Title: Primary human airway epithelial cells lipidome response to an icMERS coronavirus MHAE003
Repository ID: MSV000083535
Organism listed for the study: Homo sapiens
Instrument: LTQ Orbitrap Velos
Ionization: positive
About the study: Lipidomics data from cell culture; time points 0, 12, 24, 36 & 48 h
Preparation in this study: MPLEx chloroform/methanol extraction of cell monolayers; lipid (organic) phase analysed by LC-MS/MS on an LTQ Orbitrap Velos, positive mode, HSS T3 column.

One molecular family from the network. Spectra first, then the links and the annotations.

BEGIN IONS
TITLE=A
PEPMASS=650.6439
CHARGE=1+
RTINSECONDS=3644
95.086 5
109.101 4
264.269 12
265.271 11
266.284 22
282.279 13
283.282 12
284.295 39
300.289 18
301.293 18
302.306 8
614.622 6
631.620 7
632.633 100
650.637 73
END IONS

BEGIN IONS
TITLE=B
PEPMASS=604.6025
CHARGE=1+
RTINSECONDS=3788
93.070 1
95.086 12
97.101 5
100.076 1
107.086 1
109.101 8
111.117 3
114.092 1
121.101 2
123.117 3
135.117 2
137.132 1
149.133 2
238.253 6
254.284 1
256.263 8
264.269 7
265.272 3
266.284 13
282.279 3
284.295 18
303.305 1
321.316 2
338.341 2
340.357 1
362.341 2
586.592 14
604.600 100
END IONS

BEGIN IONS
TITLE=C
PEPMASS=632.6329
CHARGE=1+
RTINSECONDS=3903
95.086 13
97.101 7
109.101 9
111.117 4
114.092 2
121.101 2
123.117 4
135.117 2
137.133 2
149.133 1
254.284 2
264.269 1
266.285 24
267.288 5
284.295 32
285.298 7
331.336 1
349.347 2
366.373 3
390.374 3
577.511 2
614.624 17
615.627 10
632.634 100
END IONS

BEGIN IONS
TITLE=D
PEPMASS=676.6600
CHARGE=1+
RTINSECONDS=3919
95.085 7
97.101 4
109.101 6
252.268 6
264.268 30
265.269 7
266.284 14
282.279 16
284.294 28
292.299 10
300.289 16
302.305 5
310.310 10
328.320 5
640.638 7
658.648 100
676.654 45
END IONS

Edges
D - A: 26.016 (+C2H2)
D - B: 72.057 (+C4H8O)
C - B: 28.030 (+C2H4)

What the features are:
D: C44H86NO3+; most likely C44H85NO3 as [M+H]+. No structure assigned. Class: Sphingolipids.
A: Fragment formulas: 632.633 C42H82NO2+, 284.295 C18H38NO+, 266.284 C18H36N+. [M+H]+ of C42H83NO3. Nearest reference: Cer 18:1;O2/24:0; the fit is partial. Double-bond positions are not determined.
B: Level 3: Cer 18:1;O2/22:0 | C40H79NO3 | [M+H-H2O]+.
C: Main product ions: 614.624 C42H80NO+, 284.295 C18H38NO+, 266.285 C18H36N+. The ion is C42H82NO2+. Estimated probability 0.99.
